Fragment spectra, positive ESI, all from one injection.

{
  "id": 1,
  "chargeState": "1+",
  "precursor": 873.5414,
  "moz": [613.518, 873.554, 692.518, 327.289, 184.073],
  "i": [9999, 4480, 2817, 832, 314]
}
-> [M+H]+ of PI 37:4, C46H81O13P. It comes off at 5.6 min.
Peak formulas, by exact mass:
- 873.554 = C46H82O13P+ precursor
- 692.518 = C41H73O6P+•
- 613.518 = C40H69O4+
- 327.289 = C20H39O3+

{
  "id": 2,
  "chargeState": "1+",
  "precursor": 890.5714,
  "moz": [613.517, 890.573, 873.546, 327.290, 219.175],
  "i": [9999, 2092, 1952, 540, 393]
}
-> C46H85NO13P+; most likely C46H81O13P as [M+NH4]+. No structure assigned. Likely class: Glycerophospholipids. It comes off at 5.6 min.
Peak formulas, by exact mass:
- 890.573 = C46H85NO13P+ precursor
- 873.546 = C46H82O13P+ loss of NH3
- 613.517 = C40H69O4+
- 327.290 = C20H39O3+

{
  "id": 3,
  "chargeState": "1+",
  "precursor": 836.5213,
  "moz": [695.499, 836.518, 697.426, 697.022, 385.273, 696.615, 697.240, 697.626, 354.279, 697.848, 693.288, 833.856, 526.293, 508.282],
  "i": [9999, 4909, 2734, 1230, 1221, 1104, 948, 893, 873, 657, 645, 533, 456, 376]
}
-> Ion formula C49H75NO8P+; adduct and structure open. Likely class: Glycerophospholipids. It comes off at 5.6 min.
Peak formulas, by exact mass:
- 836.518 = C49H75NO8P+ precursor
- 697.426 = C41H62O7P+
- 526.293 = C27H45NO7P+

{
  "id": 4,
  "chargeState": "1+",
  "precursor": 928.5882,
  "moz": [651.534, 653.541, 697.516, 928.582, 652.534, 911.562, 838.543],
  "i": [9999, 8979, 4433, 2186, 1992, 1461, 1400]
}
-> Ion formula C49H87NO13P+; adduct and structure open. Likely class: Glycerophospholipids. It comes off at 5.8 min.
Peak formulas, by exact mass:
- 911.562 = C49H84O13P+ loss of NH3

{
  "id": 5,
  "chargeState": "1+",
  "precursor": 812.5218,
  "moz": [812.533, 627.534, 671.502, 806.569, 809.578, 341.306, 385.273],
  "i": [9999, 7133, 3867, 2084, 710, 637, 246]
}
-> Lipid: PE 42:10 (C47H74NO8P, [M+H]+). It comes off at 5.8 min.
Peak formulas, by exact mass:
- 812.533 = C47H75NO8P+ precursor
- 627.534 = C41H71O4+
- 341.306 = C21H41O3+

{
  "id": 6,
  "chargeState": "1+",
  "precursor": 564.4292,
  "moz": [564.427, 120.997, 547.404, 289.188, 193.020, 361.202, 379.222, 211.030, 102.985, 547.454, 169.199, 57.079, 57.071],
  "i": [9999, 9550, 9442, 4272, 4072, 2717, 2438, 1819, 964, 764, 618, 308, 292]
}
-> Ion formula C30H62NO6S+; adduct and structure open. Likely class: Carboxylic acids and derivatives. It comes off at 5.9 min.
Peak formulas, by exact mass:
- 564.427 = C30H62NO6S+ precursor
- 547.404 = C30H59O6S+ loss of NH3
- 120.997 = C3H5O3S+
- 102.985 = C3H3O2S+

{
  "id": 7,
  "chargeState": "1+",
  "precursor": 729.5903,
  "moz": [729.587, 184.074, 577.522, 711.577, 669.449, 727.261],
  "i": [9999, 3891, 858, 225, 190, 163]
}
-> Fragments are those of a sphingomyelin. Mass fits SM 36:2;O2, C41H81N2O6P, as [M+H]+. It comes off at 5.9 min.
Peak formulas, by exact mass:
- 729.587 = C41H82N2O6P+ precursor
- 184.074 = C5H15NO4P+

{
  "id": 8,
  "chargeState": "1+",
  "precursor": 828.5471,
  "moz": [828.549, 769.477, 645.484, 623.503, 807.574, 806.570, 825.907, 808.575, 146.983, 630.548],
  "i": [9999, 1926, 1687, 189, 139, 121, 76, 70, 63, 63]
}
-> C46H80NNaO8P+; most likely C46H80NO8P as [M+Na]+. No structure assigned. It comes off at 6.1 min.
Peak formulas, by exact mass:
- 828.549 = C46H80NNaO8P+ precursor
- 769.477 = C43H71NaO8P+ loss of C3H9N

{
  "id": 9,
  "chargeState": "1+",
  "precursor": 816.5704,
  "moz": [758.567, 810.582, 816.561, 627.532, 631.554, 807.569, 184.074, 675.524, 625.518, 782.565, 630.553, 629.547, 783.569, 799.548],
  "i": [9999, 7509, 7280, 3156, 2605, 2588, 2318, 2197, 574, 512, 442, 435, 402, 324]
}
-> The ion is best explained as C44H83NO10P+. It comes off at 6.1 min.
Peak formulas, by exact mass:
- 675.524 = C41H71O7+
- 631.554 = C37H75O7+
- 184.074 = C5H15NO4P+

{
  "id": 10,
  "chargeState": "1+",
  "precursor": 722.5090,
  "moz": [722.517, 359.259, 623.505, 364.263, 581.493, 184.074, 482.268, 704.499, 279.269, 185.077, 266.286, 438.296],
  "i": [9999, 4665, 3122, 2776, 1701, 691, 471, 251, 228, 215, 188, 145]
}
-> Ion formula C41H73NO7P+; adduct and structure open. Likely class: Glycerophospholipids. It comes off at 6.2 min.
Peak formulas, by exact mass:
- 722.517 = C41H73NO7P+ precursor
- 623.505 = C41H67O4+ loss of H6NO3P
- 482.268 = C25H41NO6P+
- 359.259 = C23H35O3+
- 279.269 = C19H35O+
- 266.286 = C18H36N+
- 184.074 = C5H15NO4P+

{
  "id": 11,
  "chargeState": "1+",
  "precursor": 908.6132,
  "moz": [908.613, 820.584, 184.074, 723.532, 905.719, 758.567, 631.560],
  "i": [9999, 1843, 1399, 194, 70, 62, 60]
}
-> Level 3: PC 46:11 | C54H86NO8P | [M+H]+. It comes off at 6.3 min.
Peak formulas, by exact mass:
- 908.613 = C54H87NO8P+ precursor
- 723.532 = C42H76O7P+
- 184.074 = C5H15NO4P+

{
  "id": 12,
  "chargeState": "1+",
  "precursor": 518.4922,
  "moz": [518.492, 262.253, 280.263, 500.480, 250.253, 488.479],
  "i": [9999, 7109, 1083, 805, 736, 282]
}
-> Ion formula C34H64NO2+; adduct and structure open. It comes off at 6.3 min.
Peak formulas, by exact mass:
- 518.492 = C34H64NO2+ precursor
- 280.263 = C18H34NO+
- 262.253 = C18H32N+
- 250.253 = C17H32N+

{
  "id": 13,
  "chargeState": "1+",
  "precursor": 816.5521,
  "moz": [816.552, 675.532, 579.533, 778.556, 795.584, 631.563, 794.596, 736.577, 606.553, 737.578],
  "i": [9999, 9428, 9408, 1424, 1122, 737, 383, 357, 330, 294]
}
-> Level 3: PE 42:8 | C47H78NO8P | [M+H]+. Only the total of carbons and double bonds is known. It comes off at 6.5 min.
Peak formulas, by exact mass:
- 816.552 = C47H79NO8P+ precursor
- 579.533 = C37H71O4+

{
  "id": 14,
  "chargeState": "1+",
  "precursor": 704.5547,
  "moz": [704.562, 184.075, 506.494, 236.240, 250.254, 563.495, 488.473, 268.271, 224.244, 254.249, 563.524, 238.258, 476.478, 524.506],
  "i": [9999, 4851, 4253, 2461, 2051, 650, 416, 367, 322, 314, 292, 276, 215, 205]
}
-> [M+H]+ of PC O-31:1, C39H78NO7P (rule-based lipid annotation). It comes off at 6.5 min.
Peak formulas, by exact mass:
- 704.562 = C39H79NO7P+ precursor
- 524.506 = C33H66NO3+
- 506.494 = C33H64NO2+
- 254.249 = C16H32NO+
- 250.254 = C17H32N+
- 236.240 = C16H30N+
- 184.075 = C12H10NO+

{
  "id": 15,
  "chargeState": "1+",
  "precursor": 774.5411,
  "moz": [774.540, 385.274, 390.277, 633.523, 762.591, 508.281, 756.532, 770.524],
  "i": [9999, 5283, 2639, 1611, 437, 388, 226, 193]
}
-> Ion formula C45H77NO7P+; adduct and structure open. Likely class: Glycerophospholipids. It comes off at 6.6 min.
Peak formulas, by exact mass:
- 774.540 = C45H77NO7P+ precursor
- 756.532 = C45H75NO6P+ loss of H2O
- 508.281 = C27H43NO6P+
- 390.277 = C20H41NO4P+

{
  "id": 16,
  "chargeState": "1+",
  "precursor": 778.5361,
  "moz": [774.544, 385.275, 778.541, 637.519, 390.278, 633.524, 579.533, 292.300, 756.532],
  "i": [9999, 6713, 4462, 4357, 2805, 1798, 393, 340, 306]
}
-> Level 3: PE 39:6 | C44H76NO8P | [M+H]+. It comes off at 6.6 min.

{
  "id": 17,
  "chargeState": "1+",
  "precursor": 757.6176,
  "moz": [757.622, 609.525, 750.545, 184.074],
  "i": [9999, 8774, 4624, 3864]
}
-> C43H86N2O6P+; most likely C43H85N2O6P as [M+H]+. No structure assigned. It comes off at 6.6 min.
Peak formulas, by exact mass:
- 757.622 = C43H86N2O6P+ precursor
- 184.074 = C5H15NO4P+

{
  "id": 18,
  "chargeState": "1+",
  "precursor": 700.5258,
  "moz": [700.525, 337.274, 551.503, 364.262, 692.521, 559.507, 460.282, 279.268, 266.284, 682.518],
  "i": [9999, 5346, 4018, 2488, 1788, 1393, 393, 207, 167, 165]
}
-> Ion formula C39H75NO7P+; adduct and structure open. Likely class: Glycerophospholipids. It comes off at 6.7 min.
Peak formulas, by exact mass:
- 700.525 = C39H75NO7P+ precursor
- 559.507 = C37H67O3+
- 551.503 = C35H67O4+
- 460.282 = C23H43NO6P+
- 364.262 = C18H39NO4P+
- 337.274 = C21H37O3+

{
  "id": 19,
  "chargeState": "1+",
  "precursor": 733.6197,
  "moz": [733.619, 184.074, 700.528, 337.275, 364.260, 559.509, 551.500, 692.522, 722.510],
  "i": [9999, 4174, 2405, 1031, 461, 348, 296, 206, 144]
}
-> [M+H]+ of SM 36:0;O2, C41H85N2O6P (rule-based lipid annotation). It comes off at 6.7 min.
Peak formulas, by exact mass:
- 733.619 = C41H86N2O6P+ precursor
- 364.260 = C18H39NO4P+
- 337.275 = C21H37O3+
- 184.074 = C5H15NO4P+

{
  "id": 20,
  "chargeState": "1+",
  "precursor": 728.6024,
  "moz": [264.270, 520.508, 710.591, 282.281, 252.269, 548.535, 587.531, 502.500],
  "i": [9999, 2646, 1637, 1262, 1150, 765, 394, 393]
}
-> Lipid: HexCer 18:1;O2/18:0 (C42H81NO8, [M+H]+). It comes off at 6.8 min.
Peak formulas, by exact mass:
- 710.591 = C42H80NO7+ loss of H2O
- 520.508 = C34H66NO2+
- 282.281 = C18H36NO+
- 264.270 = C18H34N+
- 252.269 = C17H34N+

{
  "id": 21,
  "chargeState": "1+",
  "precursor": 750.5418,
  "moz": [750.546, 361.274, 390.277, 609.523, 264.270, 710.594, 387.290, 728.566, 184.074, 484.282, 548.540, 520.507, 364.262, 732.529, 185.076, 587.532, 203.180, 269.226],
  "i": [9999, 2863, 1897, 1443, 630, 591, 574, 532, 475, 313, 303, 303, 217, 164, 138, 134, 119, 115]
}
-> Ion formula C43H77NO7P+; adduct and structure open. It comes off at 6.8 min.
Peak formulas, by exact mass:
- 750.546 = C43H77NO7P+ precursor
- 548.540 = C36H70NO2+
- 520.507 = C34H66NO2+
- 484.282 = C25H43NO6P+
- 390.277 = C20H41NO4P+
- 387.290 = C25H39O3+
- 364.262 = C18H39NO4P+
- 361.274 = C23H37O3+
- 269.226 = C20H29+
- 264.270 = C18H34N+
- 203.180 = C15H23+
- 184.074 = C5H15NO4P+

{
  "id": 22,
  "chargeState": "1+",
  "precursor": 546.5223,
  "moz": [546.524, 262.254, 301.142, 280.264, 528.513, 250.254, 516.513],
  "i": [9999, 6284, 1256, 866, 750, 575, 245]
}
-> Ion formula C36H68NO2+; adduct and structure open. Likely class: Fatty Acyls. It comes off at 6.9 min.
Peak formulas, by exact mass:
- 546.524 = C36H68NO2+ precursor
- 528.513 = C36H66NO+ loss of H2O
- 280.264 = C18H34NO+
- 262.254 = C18H32N+
- 250.254 = C17H32N+

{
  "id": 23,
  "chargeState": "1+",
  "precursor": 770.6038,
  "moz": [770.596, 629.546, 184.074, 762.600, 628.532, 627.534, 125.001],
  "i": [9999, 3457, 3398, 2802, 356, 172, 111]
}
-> Lipid: PC O-36:3 (C44H84NO7P, [M+H]+). It comes off at 7.0 min.
Peak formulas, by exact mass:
- 627.534 = C41H71O4+
- 184.074 = C5H15NO4P+

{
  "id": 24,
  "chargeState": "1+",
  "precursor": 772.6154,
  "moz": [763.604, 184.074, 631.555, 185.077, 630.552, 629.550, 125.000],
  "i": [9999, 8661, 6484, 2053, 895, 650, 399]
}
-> ether phosphatidylcholine; PC O-36:2; C44H86NO7P; [M+H]+. It comes off at 7.1 min.
Peak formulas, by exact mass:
- 629.550 = C41H73O4+
- 184.074 = C5H15NO4P+

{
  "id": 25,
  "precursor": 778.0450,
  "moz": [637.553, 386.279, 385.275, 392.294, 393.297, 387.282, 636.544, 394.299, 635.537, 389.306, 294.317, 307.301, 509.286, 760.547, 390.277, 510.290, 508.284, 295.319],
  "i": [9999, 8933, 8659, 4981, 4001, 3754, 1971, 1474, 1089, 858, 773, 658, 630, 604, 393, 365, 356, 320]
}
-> Unassigned. It comes off at 7.1 min.

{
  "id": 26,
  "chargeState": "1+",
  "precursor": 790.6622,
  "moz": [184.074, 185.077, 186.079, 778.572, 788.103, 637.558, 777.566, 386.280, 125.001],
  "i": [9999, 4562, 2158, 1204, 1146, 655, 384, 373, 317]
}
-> ether phosphatidylcholine; PC O-37:0; C45H92NO7P; [M+H]+. It comes off at 7.1 min.
Peak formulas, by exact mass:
- 637.558 = C36H78O6P+
- 184.074 = C5H15NO4P+

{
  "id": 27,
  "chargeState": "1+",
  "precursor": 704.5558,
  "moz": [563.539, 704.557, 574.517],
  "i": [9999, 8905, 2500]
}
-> Ion formula C39H79NO7P+; adduct and structure open. It comes off at 7.1 min.
Peak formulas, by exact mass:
- 704.557 = C39H79NO7P+ precursor
- 563.539 = C37H71O3+

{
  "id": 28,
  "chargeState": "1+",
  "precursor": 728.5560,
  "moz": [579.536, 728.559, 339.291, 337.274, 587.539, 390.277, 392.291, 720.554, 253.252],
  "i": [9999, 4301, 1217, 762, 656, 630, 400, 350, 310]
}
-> Ion formula C41H79NO7P+; adduct and structure open. Likely class: Glycerophospholipids. It comes off at 7.2 min.
Peak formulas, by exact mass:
- 728.559 = C41H79NO7P+ precursor
- 587.539 = C39H71O3+
- 579.536 = C37H71O4+
- 392.291 = C20H43NO4P+
- 390.277 = C20H41NO4P+
- 339.291 = C21H39O3+
- 337.274 = C21H37O3+

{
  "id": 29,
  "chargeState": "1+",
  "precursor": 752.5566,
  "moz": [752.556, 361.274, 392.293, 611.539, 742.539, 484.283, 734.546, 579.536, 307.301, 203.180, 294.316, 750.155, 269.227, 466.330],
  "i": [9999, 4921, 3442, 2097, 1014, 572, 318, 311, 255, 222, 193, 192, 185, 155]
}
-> Ion formula C43H79NO7P+; adduct and structure open. Likely class: Glycerophospholipids. It comes off at 7.3 min.
Peak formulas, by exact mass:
- 752.556 = C43H79NO7P+ precursor
- 611.539 = C41H71O3+
- 579.536 = C37H71O4+
- 484.283 = C25H43NO6P+
- 392.293 = C20H43NO4P+
- 361.274 = C23H37O3+
- 307.301 = C21H39O+
- 203.180 = C15H23+

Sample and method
Sample origin: Mus musculus
Genotype: ABCA1/ABCG1 double knockout, macrophage specific (LysM Cre)
Method: QTOF positive mode
Time: 1 year old
Sex: female
Material: retinal tissue
Project: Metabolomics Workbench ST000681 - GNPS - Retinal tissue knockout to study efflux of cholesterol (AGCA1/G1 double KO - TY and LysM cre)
Keywords: Metabolomics Workbench, ST000681, MS analysis
Accession: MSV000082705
